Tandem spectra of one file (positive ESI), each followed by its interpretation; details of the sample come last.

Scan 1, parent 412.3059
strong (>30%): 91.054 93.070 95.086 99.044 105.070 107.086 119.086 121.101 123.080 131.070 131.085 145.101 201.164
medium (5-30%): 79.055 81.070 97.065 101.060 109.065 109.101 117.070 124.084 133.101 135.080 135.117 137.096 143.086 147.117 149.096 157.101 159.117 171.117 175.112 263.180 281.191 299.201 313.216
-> Ion C23H42NO5+, likely [M+NH4]+ of C23H38O5; structure open. (p = 0.92). Retention time: 440 s.
Peak assignments: 313.216: C21H29O2+ (C2H13NO3 lost) | 299.201: C20H27O2+ (C3H15NO3 lost) | 281.191: C20H25O+ (C3H17NO4 lost) | 201.164: C15H21+ | 175.112: C12H15O+ | 171.117: C13H15+ | 157.101: C12H13+ | 149.096: C10H13O+ | 147.117: C11H15+ | 145.101: C11H13+ | 143.086: C11H11+ | 135.117: C10H15+ | 135.080: C9H11O+ | 131.085: C10H11+ | 131.070: C6H11O3+ | 119.086: C9H11+ | 117.070: C9H9+ | 109.101: C8H13+ | 109.065: C7H9O+ | 107.086: C8H11+ | 105.070: C8H9+ | 101.060: C5H9O2+ | 99.044: C5H7O2+ | 97.065: C6H9O+ | 95.086: C7H11+ | 93.070: C7H9+ | 91.054: C7H7+ | 81.070: C6H9+ | 79.055: C6H7+

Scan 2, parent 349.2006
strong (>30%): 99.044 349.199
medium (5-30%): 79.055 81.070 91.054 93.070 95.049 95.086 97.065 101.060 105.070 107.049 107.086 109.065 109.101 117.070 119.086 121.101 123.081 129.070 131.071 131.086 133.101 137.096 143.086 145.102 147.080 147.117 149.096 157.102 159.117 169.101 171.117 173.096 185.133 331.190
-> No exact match. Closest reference: 7-ethenyl-1,4a,7-trimethyl-6-oxo-2,3,4,8,8a,9,10,10a-octahydrophenanthrene-1-carboxylic acid, C=CC1(C)CC2CCC3C(C)(C(=O)O)CCCC3(C)C2=CC1=O ([M+H]+ 317.2111), shifted by +31.9898 (+O2). (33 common, 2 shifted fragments) Likely C20H28O5, observed as [M+H]+. Suggests two more oxygens. The formula is firmer than the structure. Retention time: 440 s.
Peak assignments: 349.199: C20H29O5+ precursor | 171.117: C13H15+ (C7H14O5 lost) | 169.101: C13H13+ (C7H16O5 lost) | 157.102: C12H13+ (C8H16O5 lost) | 149.096: C10H13O+ | 147.117: C11H15+ | 147.080: C10H11O+ | 145.102: C11H13+ | 143.086: C11H11+ | 131.086: C10H11+ | 129.070: C10H9+ | 119.086: C9H11+ | 117.070: C9H9+ | 109.101: C8H13+ | 109.065: C7H9O+ | 107.086: C8H11+ | 107.049: C7H7O+ | 105.070: C8H9+ | 101.060: C5H9O2+ | 99.044: C5H7O2+ | 95.086: C7H11+ | 95.049: C6H7O+ | 93.070: C7H9+ | 91.054: C7H7+ | 81.070: C6H9+ | 79.055: C6H7+

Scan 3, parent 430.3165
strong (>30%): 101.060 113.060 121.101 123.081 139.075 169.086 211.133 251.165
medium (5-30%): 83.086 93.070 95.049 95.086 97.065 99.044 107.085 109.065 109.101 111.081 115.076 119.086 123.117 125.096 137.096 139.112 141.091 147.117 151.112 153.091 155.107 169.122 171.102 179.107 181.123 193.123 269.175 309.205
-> Ion formula C23H44NO6+; adduct and structure open. This ion alone may not settle the call. (p = 0.94). Retention time: 440 s.
Peak assignments: 269.175: C15H25O4+ (C8H19NO2 lost) | 211.133: C12H19O3+ | 193.123: C12H17O2+ | 181.123: C11H17O2+ | 179.107: C11H15O2+ | 171.102: C9H15O3+ | 169.122: C10H17O2+ | 169.086: C9H13O3+ | 155.107: C9H15O2+ | 153.091: C9H13O2+ | 151.112: C10H15O+ | 147.117: C11H15+ | 141.091: C8H13O2+ | 139.112: C9H15O+ | 139.075: C8H11O2+ | 125.096: C8H13O+ | 123.117: C9H15+ | 119.086: C9H11+ | 115.076: C6H11O2+ | 113.060: C6H9O2+ | 111.081: C7H11O+ | 109.101: C8H13+ | 109.065: C7H9O+ | 107.085: C8H11+ | 101.060: C5H9O2+ | 99.044: C5H7O2+ | 97.065: C6H9O+ | 95.086: C7H11+ | 95.049: C6H7O+ | 93.070: C7H9+ | 83.086: C6H11+

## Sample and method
Species: Pseudo-nitzschia cuspidata
Acquired on: Q Exactive
Study design: Cultures of the diatom Pseudo-nitzschia cuspidata treated with jasmonic acid were analysed by LC-MS on a Q Exactive, alongside domoic acid and related standards, blanks and QC runs.
Treatment: jasmonic acid
Method: Q Exactive
Data set: 220420 PcuspJA EnvMetabOrbi
Keywords: Ocean
